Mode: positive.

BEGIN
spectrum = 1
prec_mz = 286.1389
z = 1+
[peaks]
[86.059, 25] = C4H8NO+,[86.094, 6],[108.043, 3],[116.070, 43] = C5H10NO2+,[127.051, 4],[143.079, 8],[152.056, 13] = C4H10NO5+,[153.035, 5]
[153.060, 10],[154.057, 7],[155.083, 5],[167.116, 3] = C9H15N2O+,[171.076, 21] = C7H11N2O3+,[173.092, 32] = C7H13N2O3+,[174.095, 4],[201.098, 4]
[267.071, 5],[286.140, 100] = precursor
END
Likely formula C12H19N3O5 ([M+H]+, ion C12H20N3O5+). Class: Carboxylic acids and derivatives. tR 0.8 min.
Chance of each structure for C12H19N3O5 [M+H]+: NCC(=O)N1CC(O)CC1C(=O)N1CCCC1C(=O)O 0.23; O=C(NCC(=O)N1CCCC1C(=O)O)C1CC(O)CN1 (in silico) 0.11; something else 0.66

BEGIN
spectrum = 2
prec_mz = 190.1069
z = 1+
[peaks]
[84.079, 8],[85.065, 9] = C5H9O+,[102.091, 16] = C5H12NO+ (C3H4O3 lost),[144.102, 100] = C7H14NO2+ (CH2O2 lost),[145.106, 7],[148.094, 13],[190.107, 71] = precursor
END
The ion is C8H16NO4+. tR 1.3 min.

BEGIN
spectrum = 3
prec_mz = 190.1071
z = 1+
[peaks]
[84.079, 5] = C5H10N+,[85.064, 15] = C5H9O+,[86.097, 7] = C5H12N+,[102.091, 21] = C5H12NO+ (C3H4O3 lost),[126.089, 4],[144.102, 100] = C7H14NO2+ (CH2O2 lost),[145.107, 3],[148.096, 19] = C6H14NO3+ (C2H2O lost)
[173.090, 2],[190.106, 48] = precursor
END
The ion is C8H16NO4+. tR 1.1 min.

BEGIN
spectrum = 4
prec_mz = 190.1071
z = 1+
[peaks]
[84.080, 11] = C5H10N+,[85.063, 11],[86.068, 2],[86.096, 7] = C5H12N+,[102.091, 11] = C5H12NO+ (C3H4O3 lost),[144.101, 100] = C7H14NO2+ (CH2O2 lost),[145.046, 2],[145.105, 3]
[148.097, 20] = C6H14NO3+ (C2H2O lost),[190.107, 59] = precursor
END
The ion is C8H16NO4+. tR 1.1 min.

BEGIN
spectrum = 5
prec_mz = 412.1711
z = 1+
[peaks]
[119.048, 5] = C8H7O+,[123.046, 3],[124.048, 2],[132.102, 5] = C6H14NO2+,[136.075, 18] = C8H10NO+,[147.045, 4],[165.055, 22] = C9H9O3+,[166.052, 3]
[182.081, 100] = C9H12NO3+,[183.081, 5],[184.084, 3],[231.097, 3],[233.113, 2],[284.028, 2]
END
Likely formula C18H25N3O8 ([M+H]+, ion C18H26N3O8+). tR 0.6 min.
Chance of each structure for C18H25N3O8 [M+H]+: Glu-Thr-Tyr, CC(O)C(NC(=O)C(N)CCC(=O)O)C(=O)NC(Cc1ccc(O)cc1)C(=O)O 0.10; something else 0.90

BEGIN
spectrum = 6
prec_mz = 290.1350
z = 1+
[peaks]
[116.068, 11],[118.085, 72] = C5H12NO2+,[127.050, 37] = C5H7N2O2+,[145.059, 37] = C5H9N2O3+,[171.076, 13] = C7H11N2O3+,[173.055, 72] = C6H9N2O4+,[174.059, 10],[175.107, 44] = C7H15N2O3+
[176.108, 19],[187.107, 34] = C8H15N2O3+,[215.098, 15],[226.118, 42] = C10H16N3O3+ (CH2O2 + H2O lost),[227.102, 10] = C10H15N2O4+ (CH5NO2 lost),[244.129, 11] = C10H18N3O4+ (CH2O2 lost),[254.112, 13] = C11H16N3O4+ (2 H2O lost),[272.085, 11]
[272.127, 18],[290.134, 100] = precursor
END
Likely formula C11H19N3O6 ([M+H]+, ion C11H20N3O6+). tR 0.7 min.
Chance of each structure for C11H19N3O6 [M+H]+: Asp-Gly-Val, CC(C)C(NC(=O)CNC(=O)C(N)CC(=O)O)C(=O)O 0.49; something else 0.51

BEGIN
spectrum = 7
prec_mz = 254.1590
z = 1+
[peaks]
[108.046, 3],[125.066, 5],[130.049, 4],[136.076, 6] = C8H10NO+,[137.044, 26] = C5H5N4O+,[144.080, 3],[152.967, 3],[167.117, 19] = C9H15N2O+ (C2H5N3O lost)
[170.060, 4],[192.119, 5],[194.128, 20] = C10H16N3O+ (CH4N2O lost),[195.113, 61] = C10H15N2O2+ (CH5N3 lost),[196.117, 17],[212.139, 4] = C10H18N3O2+ (CH2N2 lost),[220.893, 4],[227.107, 4]
[237.040, 3],[254.160, 100] = precursor
END
Likely formula C11H19N5O2 ([M+H]+, ion C11H20N5O2+). Class: Carboxylic acids and derivatives. tR 0.9 min.
Chance of each structure for C11H19N5O2 [M+H]+: Verpacamide A, NC(N)=NCCCC1NC(=O)C2CCCN2C1=O 0.51; something else 0.49

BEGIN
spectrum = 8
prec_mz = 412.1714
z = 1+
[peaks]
[119.048, 4],[123.043, 14] = C7H7O2+,[132.100, 8],[136.074, 31] = C8H10NO+,[137.079, 4],[147.040, 3],[156.066, 2],[165.054, 41] = C9H9O3+
[166.055, 3],[181.100, 2],[182.081, 100] = C9H12NO3+,[183.083, 13],[229.116, 4],[231.100, 4] = C14H15O3+,[262.036, 2],[283.181, 3]
[374.179, 3],[393.088, 2]
END
Likely formula C18H25N3O8 ([M+H]+, ion C18H26N3O8+). tR 0.6 min.
Chance of each structure for C18H25N3O8 [M+H]+: Glu-Thr-Tyr, CC(O)C(NC(=O)C(N)CCC(=O)O)C(=O)NC(Cc1ccc(O)cc1)C(=O)O 0.10; something else 0.90

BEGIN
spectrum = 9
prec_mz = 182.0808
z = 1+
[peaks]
[91.054, 5],[119.049, 16] = C8H7O+ (CH5NO2 lost),[123.043, 27] = C7H7O2+ (C2H5NO lost),[136.075, 100] = C8H10NO+ (CH2O2 lost),[137.078, 5],[147.043, 11] = C9H7O2+ (H2O + NH3 lost),[165.054, 90] = C9H9O3+ (NH3 lost),[166.057, 5]
[182.081, 69] = precursor
END
C9H11NO3, seen as [M+H]+. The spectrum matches Tyrosine, C(c1ccc(O)cc1)C(N)C(=O)O (MSI level 2). Class: Organic acids and derivatives > Carboxylic acids and derivatives. tR 0.5 min.

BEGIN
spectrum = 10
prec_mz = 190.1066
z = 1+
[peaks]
[84.080, 8] = C5H10N+,[85.065, 14] = C5H9O+,[86.060, 2],[86.097, 8] = C5H12N+,[87.098, 3],[102.090, 22] = C5H12NO+ (C3H4O3 lost),[124.058, 4],[127.030, 5]
[130.082, 2],[144.101, 100] = C7H14NO2+ (CH2O2 lost),[145.106, 8],[148.097, 20],[190.108, 60] = precursor
END
The ion is C8H16NO4+. tR 1.1 min.

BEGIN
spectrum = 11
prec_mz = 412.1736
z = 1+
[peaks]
[123.044, 17] = C7H7O2+,[132.102, 10] = C6H14NO2+,[136.074, 26] = C8H10NO+,[147.042, 4] = C9H7O2+,[148.061, 3],[151.062, 4],[165.055, 39] = C9H9O3+,[166.060, 5]
[168.059, 4],[182.081, 100] = C9H12NO3+,[183.082, 4],[185.095, 9] = C13H13O+,[213.094, 5],[214.073, 4],[230.123, 4],[233.119, 6]
[319.155, 4],[393.098, 6]
END
Likely formula C18H25N3O8 ([M+H]+, ion C18H26N3O8+). tR 0.6 min.
Chance of each structure for C18H25N3O8 [M+H]+: Glu-Thr-Tyr, CC(O)C(NC(=O)C(N)CCC(=O)O)C(=O)NC(Cc1ccc(O)cc1)C(=O)O 0.10; something else 0.90

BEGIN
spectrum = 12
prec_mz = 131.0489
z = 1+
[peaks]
[84.958, 29],[86.057, 6],[86.094, 7],[103.010, 2],[103.054, 100] = C8H7+ (CO lost),[104.055, 4],[131.048, 30] = precursor
END
The ion is C9H7O+. tR 1.1 min.
Chance of each structure for C9H8O2 [M+H-H2O]+: Cinnamic acid, O=C(O)C=Cc1ccccc1 0.30; something else 0.70

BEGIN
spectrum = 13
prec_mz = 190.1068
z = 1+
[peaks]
[84.081, 10] = C5H10N+,[85.064, 11] = C5H9O+,[86.095, 10] = C5H12N+,[87.095, 2],[102.091, 17] = C5H12NO+ (C3H4O3 lost),[124.058, 4],[126.029, 3],[144.039, 4]
[144.065, 2],[144.101, 100] = C7H14NO2+ (CH2O2 lost),[145.104, 5],[148.096, 12] = C6H14NO3+ (C2H2O lost),[190.107, 67] = precursor
END
The ion is C8H16NO4+. tR 1.0 min.

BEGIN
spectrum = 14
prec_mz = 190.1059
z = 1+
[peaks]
[84.081, 9] = C5H10N+,[85.064, 9] = C5H9O+,[102.091, 13] = C5H12NO+ (C3H4O3 lost),[130.084, 2],[144.101, 100] = C7H14NO2+ (CH2O2 lost),[145.105, 5],[148.096, 13] = C6H14NO3+ (C2H2O lost),[190.106, 63] = precursor
END
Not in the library, but it fragments like a known compound (CC(=O)NC(CCCCNC(CC(C)C)C(=O)O)C(=O)O) offset by -113.0841 = -C6H11NO. Formula C8H15NO4, [M+H]+. Likely change: a leucine or isoleucine residue removed. The link is tentative. tR 1.2 min.

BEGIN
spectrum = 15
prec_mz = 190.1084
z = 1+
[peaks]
[84.079, 13],[85.064, 20] = C5H9O+,[86.095, 5] = C5H12N+,[102.090, 23],[112.075, 4] = C6H10NO+ (C2H6O3 lost),[123.037, 2],[144.101, 100] = C7H14NO2+ (CH2O2 lost),[145.107, 3]
[148.096, 25] = C6H14NO3+ (C2H2O lost),[157.147, 3],[190.108, 49] = precursor
END
The ion is C8H16NO4+. tR 1.2 min.

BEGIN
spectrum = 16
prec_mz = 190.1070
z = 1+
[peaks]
[84.079, 12] = C5H10N+,[85.064, 17] = C5H9O+,[86.094, 4],[102.091, 14] = C5H12NO+ (C3H4O3 lost),[144.101, 100] = C7H14NO2+ (CH2O2 lost),[145.107, 5],[148.095, 13] = C6H14NO3+ (C2H2O lost),[190.107, 62] = precursor
END
The ion is C8H16NO4+. tR 1.0 min.

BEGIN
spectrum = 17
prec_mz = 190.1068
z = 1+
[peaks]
[84.081, 7] = C5H10N+,[85.064, 18] = C5H9O+,[86.095, 8] = C5H12N+,[102.090, 20] = C5H12NO+ (C3H4O3 lost),[103.091, 3],[112.075, 2],[124.057, 6],[144.102, 100] = C7H14NO2+ (CH2O2 lost)
[148.096, 17] = C6H14NO3+ (C2H2O lost),[190.106, 49] = precursor
END
The ion is C8H16NO4+. tR 1.0 min.

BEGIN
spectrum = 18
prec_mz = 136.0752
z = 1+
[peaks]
[86.095, 1],[91.053, 22] = C7H7+ (CH3NO lost),[92.056, 1],[107.049, 3] = C7H7O+ (CH3N lost),[108.020, 1],[108.080, 2] = C7H10N+ (CO lost),[118.064, 4] = C8H8N+ (H2O lost),[119.047, 20]
[133.101, 1],[136.075, 100] = precursor
END
The ion is C8H10NO+. Possibly formed in the source. tR 0.5 min.

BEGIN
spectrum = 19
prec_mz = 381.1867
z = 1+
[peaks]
[86.097, 11] = C5H12N+,[134.027, 5],[164.106, 14] = C10H14NO+,[184.063, 12] = C11H8N2O+•,[212.129, 12] = C14H16N2+•,[219.131, 19],[220.134, 6],[230.138, 24] = C11H20NO4+
[297.145, 57] = C14H21N2O5+ (CH8O4 lost),[298.146, 10],[327.155, 14] = C15H23N2O6+ (3 H2O lost),[345.166, 100] = C15H25N2O7+ (2 H2O lost),[346.166, 16],[347.128, 6],[363.176, 72] = C15H27N2O8+ (H2O lost),[364.183, 6]
[379.169, 9],[381.187, 70] = precursor
END
Likely formula C15H28N2O9 ([M+H]+, ion C15H29N2O9+). Class: Carboxylic acids and derivatives. tR 0.9 min.

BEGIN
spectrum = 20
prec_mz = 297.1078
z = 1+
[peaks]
[119.048, 8] = C8H7O+,[121.033, 6],[123.043, 26] = C7H7O2+,[132.070, 7],[136.076, 79] = C8H10NO+,[137.076, 9],[139.084, 6],[144.040, 8]
[153.103, 9],[165.056, 40] = C12H7N+•,[182.081, 37] = C9H12NO3+,[183.077, 6],[205.070, 6],[237.103, 6],[251.067, 12],[251.102, 62] = C12H15N2O4+ (CH2O2 lost)
[252.108, 13] = C12H16N2O4+•,[297.108, 100] = precursor
END
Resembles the [M+H]+ spectrum of Gly-Tyr (NCC(=O)NC(Cc1ccc(O)cc1)C(=O)O, m/z 239.1026); the precursor differs by +C2H2O2. Formula C13H16N2O6, [M+H]+. The scaffold is a hypothesis. tR 1.1 min.

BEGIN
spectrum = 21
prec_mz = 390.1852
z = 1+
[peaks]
[84.043, 4],[86.095, 18] = C5H12N+,[130.049, 3],[132.070, 5],[132.102, 100] = C6H14NO2+,[133.105, 10],[148.061, 3],[189.131, 4]
[195.078, 3],[197.091, 11] = C9H13N2O3+,[235.114, 3],[241.079, 7],[245.146, 3],[257.110, 4],[259.091, 30] = C10H15N2O6+,[260.119, 5]
[261.100, 3],[370.651, 3]
END
Likely formula C16H27N3O8 ([M+H]+, ion C16H28N3O8+). tR 0.7 min.

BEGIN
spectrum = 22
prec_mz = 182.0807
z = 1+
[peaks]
[91.054, 3],[119.048, 14] = C8H7O+ (CH5NO2 lost),[123.043, 21] = C7H7O2+ (C2H5NO lost),[136.075, 100] = C8H10NO+ (CH2O2 lost),[137.077, 5],[147.043, 10] = C9H7O2+ (H2O + NH3 lost),[165.054, 89] = C9H9O3+ (NH3 lost),[166.058, 4]
[182.080, 65] = precursor
END
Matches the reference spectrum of Tyrosine. Formula C9H11NO3, ion [M+H]+, structure NC(Cc1ccc(O)cc1)C(=O)O. Regioisomers cannot be ruled out by MS2. Compound class: Organic acids and derivatives / Carboxylic acids and derivatives. tR 0.6 min.

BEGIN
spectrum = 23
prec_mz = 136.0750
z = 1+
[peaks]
[77.039, 2] = C6H5+ (C2H5NO lost),[88.953, 1],[91.053, 19] = C7H7+ (CH3NO lost),[92.057, 3],[109.064, 3] = C7H9O+ (HCN lost),[110.036, 1],[118.067, 1],[119.048, 14] = C8H7O+ (NH3 lost)
[121.987, 1],[134.064, 2],[136.075, 100] = precursor
END
The ion is C8H10NO+. Possibly formed in the source. tR 0.5 min.

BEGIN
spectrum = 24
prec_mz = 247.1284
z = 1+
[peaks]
[76.037, 9],[84.042, 23],[85.049, 8],[86.096, 36] = C5H12N+,[87.063, 8],[118.086, 100] = C5H12NO2+,[128.105, 10],[130.050, 27] = C5H8NO3+
[131.972, 8],[132.065, 95] = C5H10NO3+,[133.070, 42],[184.091, 24],[201.124, 15] = C9H17N2O3+ (CH2O2 lost),[218.067, 8],[230.074, 10],[230.101, 27] = C10H16NO5+ (NH3 lost)
[245.150, 19],[247.128, 78] = precursor
END
Likely formula C10H18N2O5 ([M+H]+, ion C10H19N2O5+). Class: Carboxylic acids and derivatives. tR 1.3 min.
Chance of each structure for C10H18N2O5 [M+H]+: 2-amino-5-[[(1S)-1-carboxybutyl]amino]-5-oxopentanoic acid, CCCC(NC(=O)CCC(N)C(=O)O)C(=O)O 0.35; gamma-glutamylvaline, CC(C)C(NC(=O)CCC(N)C(=O)O)C(=O)O 0.30; something else 0.35

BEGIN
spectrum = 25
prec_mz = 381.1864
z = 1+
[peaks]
[164.104, 7],[196.139, 7],[212.121, 9],[219.133, 16] = C9H19N2O4+,[220.136, 7],[230.140, 30] = C14H18N2O+•,[266.109, 7],[297.143, 61] = C14H21N2O5+ (CH8O4 lost)
[298.145, 9],[327.155, 9] = C15H23N2O6+ (3 H2O lost),[345.164, 100] = C15H25N2O7+ (2 H2O lost),[346.168, 24],[347.129, 7],[363.174, 71] = C15H27N2O8+ (H2O lost),[364.179, 9],[365.144, 7]
[379.167, 8],[381.189, 37] = precursor
END
Likely formula C15H28N2O9 ([M+H]+, ion C15H29N2O9+). Class: Carboxylic acids and derivatives. tR 0.9 min.

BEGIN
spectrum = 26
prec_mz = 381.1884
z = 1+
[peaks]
[86.099, 10],[116.066, 4],[128.108, 6],[138.054, 6] = C7H8NO2+,[168.103, 5],[212.130, 10],[219.141, 5],[230.139, 45] = C11H20NO4+
[279.131, 6] = C14H19N2O4+,[297.145, 57] = C14H21N2O5+ (CH8O4 lost),[298.151, 11] = C14H22N2O5+•,[327.160, 8],[345.165, 100] = C15H25N2O7+ (2 H2O lost),[346.167, 15],[363.176, 53] = C15H27N2O8+ (H2O lost),[364.180, 6]
[379.161, 8],[381.184, 39] = precursor
END
Likely formula C15H28N2O9 ([M+H]+, ion C15H29N2O9+). Class: Carboxylic acids and derivatives. tR 0.9 min.

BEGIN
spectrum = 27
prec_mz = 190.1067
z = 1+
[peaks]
[84.079, 12],[85.064, 12] = C5H9O+,[102.091, 18] = C5H12NO+ (C3H4O3 lost),[131.067, 4],[144.102, 100] = C7H14NO2+ (CH2O2 lost),[145.104, 5],[148.094, 16],[190.106, 55] = precursor
END
The ion is C8H16NO4+. tR 1.2 min.

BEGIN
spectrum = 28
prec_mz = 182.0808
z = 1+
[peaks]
[91.054, 5] = C7H7+ (C2H5NO3 lost),[119.049, 16] = C8H7O+ (CH5NO2 lost),[123.044, 31] = C7H7O2+ (C2H5NO lost),[136.075, 100] = C8H10NO+ (CH2O2 lost),[137.079, 3],[147.042, 12] = C9H7O2+ (H2O + NH3 lost),[165.054, 73] = C9H9O3+ (NH3 lost),[166.058, 4]
[182.080, 50] = precursor
END
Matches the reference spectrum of Tyrosine. Formula C9H11NO3, ion [M+H]+, structure NC(Cc1ccc(O)cc1)C(=O)O. Stereochemistry is not determined. Compound class: Carboxylic acids and derivatives. tR 0.6 min.

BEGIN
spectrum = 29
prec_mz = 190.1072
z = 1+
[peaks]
[84.078, 3],[85.064, 19] = C5H9O+,[102.091, 20] = C5H12NO+ (C3H4O3 lost),[144.101, 100] = C7H14NO2+ (CH2O2 lost),[145.102, 5],[148.095, 13] = C6H14NO3+ (C2H2O lost),[190.107, 62] = precursor
END
The ion is C8H16NO4+. tR 1.2 min.

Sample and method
Source: Homo sapiens
Mass spectrometer: maXis
Study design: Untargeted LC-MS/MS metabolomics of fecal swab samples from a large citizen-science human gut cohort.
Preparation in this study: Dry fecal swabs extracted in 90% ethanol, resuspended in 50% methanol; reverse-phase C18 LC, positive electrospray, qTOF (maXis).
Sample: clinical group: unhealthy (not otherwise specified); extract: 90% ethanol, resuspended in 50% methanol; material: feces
Data set: AmericanGut3K dataset
